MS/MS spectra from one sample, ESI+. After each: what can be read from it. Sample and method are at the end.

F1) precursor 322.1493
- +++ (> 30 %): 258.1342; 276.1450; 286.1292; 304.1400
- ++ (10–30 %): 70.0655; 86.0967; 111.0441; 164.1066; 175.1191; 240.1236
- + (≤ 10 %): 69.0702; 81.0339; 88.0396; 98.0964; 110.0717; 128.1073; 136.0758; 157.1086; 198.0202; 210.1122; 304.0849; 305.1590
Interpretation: Ion C13H24NO8+, likely [M+H]+ of C13H23NO8; structure open. Likely class: Carboxylic acids and derivatives. Retention time: 0.5 min.
Peak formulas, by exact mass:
- 69.0702 C5H9+
- 70.0655 C4H8N+
- 81.0339 C5H5O+
- 86.0967 C5H12N+
- 88.0396 C3H6NO2+
- 98.0964 C6H12N+
- 111.0441 C6H7O2+
- 128.1073 C7H14NO+
- 136.0758 C8H10NO+
- 164.1066 C10H14NO+
- 210.1122 C11H16NO3+
- 240.1236 C12H18NO4+ (CH6O4 lost)
- 258.1342 C12H20NO5+ (CH2O2 + H2O lost)
- 276.1450 C12H22NO6+ (CH2O2 lost)
- 286.1292 C13H20NO6+ (2 H2O lost)
- 304.1400 C13H22NO7+ (H2O lost)

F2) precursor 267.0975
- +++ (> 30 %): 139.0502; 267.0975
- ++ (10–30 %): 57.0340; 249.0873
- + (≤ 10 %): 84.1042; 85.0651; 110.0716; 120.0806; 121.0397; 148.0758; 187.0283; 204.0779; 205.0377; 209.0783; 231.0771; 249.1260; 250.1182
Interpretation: The ion is C12H15N2O5+. Retention time: 0.6 min.
Peak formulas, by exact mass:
- 57.0340 C3H5O+
- 85.0651 C5H9O+
- 120.0806 C8H10N+
- 121.0397 C6H5N2O+
- 139.0502 C6H7N2O2+
- 148.0758 C9H10NO+
- 205.0377 C10H7NO4+•
- 231.0771 C12H11N2O3+ (2 H2O lost)
- 249.0873 C12H13N2O4+ (H2O lost)
- 267.0975 C12H15N2O5+ precursor

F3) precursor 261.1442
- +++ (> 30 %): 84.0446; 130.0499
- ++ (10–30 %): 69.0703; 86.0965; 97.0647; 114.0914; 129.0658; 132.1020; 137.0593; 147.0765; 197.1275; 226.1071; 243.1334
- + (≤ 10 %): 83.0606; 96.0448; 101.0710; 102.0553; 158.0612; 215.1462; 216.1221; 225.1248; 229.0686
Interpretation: Ion C11H21N2O5+, likely [M+H]+ of C11H20N2O5; structure open. Likely class: Carboxylic acids and derivatives. Retention time: 0.6 min.
Peak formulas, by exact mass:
- 69.0703 C5H9+
- 83.0606 C4H7N2+
- 84.0446 C4H6NO+
- 86.0965 C5H12N+
- 96.0448 C5H6NO+
- 97.0647 C6H9O+
- 101.0710 C4H9N2O+
- 102.0553 C4H8NO2+
- 114.0914 C6H12NO+
- 129.0658 C5H9N2O2+
- 130.0499 C5H8NO3+
- 132.1020 C6H14NO2+
- 137.0593 C8H9O2+
- 147.0765 C5H11N2O3+
- 197.1275 C10H17N2O2+ (CH2O2 + H2O lost)
- 226.1071 C11H16NO4+ (H2O + NH3 lost)
- 243.1334 C11H19N2O4+ (H2O lost)

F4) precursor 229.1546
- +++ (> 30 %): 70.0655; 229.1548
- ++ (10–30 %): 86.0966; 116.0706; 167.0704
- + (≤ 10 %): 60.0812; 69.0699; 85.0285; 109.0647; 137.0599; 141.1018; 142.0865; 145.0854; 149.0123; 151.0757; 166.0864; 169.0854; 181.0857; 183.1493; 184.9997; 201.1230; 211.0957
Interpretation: Ion C11H21N2O3+, likely [M+H]+ of C11H20N2O3; structure open. Likely class: Carboxylic acids and derivatives. Retention time: 0.6 min.
Peak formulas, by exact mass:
- 69.0699 C5H9+
- 70.0655 C4H8N+
- 85.0285 C4H5O2+
- 86.0966 C5H12N+
- 109.0647 C7H9O+
- 116.0706 C5H10NO2+
- 137.0599 C8H9O2+ (C3H12N2O lost)
- 141.1018 C7H13N2O+ (C4H8O2 lost)
- 142.0865 C7H12NO2+ (C4H9NO lost)
- 145.0854 C7H13O3+ (C4H8N2 lost)
- 151.0757 C9H11O2+ (C2H10N2O lost)
- 166.0864 C9H12NO2+ (C2H9NO lost)
- 169.0854 C9H13O3+ (C2H8N2 lost)
- 201.1230 C9H17N2O3+ (C2H4 lost)
- 229.1548 C11H21N2O3+ precursor
Chance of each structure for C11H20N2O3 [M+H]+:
- 0.05 Pro-ile, CCC(C)C(NC(=O)C1CCCN1)C(=O)O
- 0.04 Leucylproline, CC(C)CC(N)C(=O)N1CCCC1C(=O)O
- 0.03 H-Ile-Pro-OH, CCC(C)C(N)C(=O)N1CCCC1C(=O)O
- 0.88 not listed

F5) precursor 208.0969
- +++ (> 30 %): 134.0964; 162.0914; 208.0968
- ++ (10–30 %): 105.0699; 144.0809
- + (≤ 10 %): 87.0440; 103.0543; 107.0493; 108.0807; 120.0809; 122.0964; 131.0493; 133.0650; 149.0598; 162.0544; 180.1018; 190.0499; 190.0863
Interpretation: Ion C11H14NO3+, likely [M+H]+ of C11H13NO3; structure open. Retention time: 0.6 min.
Peak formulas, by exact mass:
- 87.0440 C4H7O2+
- 105.0699 C8H9+
- 108.0807 C7H10N+
- 120.0809 C8H10N+ (C3H4O3 lost)
- 122.0964 C8H12N+ (C3H2O3 lost)
- 134.0964 C9H12N+ (C2H2O3 lost)
- 144.0809 C10H10N+ (CH2O2 + H2O lost)
- 149.0598 C9H9O2+ (C2H5NO lost)
- 162.0544 C9H8NO2+ (C2H6O lost)
- 162.0914 C10H12NO+ (CH2O2 lost)
- 180.1018 C10H14NO2+ (CO lost)
- 190.0863 C11H12NO2+ (H2O lost)
- 208.0968 C11H14NO3+ precursor

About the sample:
Source: Homo sapiens
Acquired on: Q Exactive
Sample metadata: time: day 20; treatment: bacteriophage therapy with antibiotics; material: skin swab; extract: ethanol-water (1:1); method: C18 reverse phase, positive ESI, Q Exactive; clinical group: Staphylococcus aureus device infection
Data set: Bacteriophage
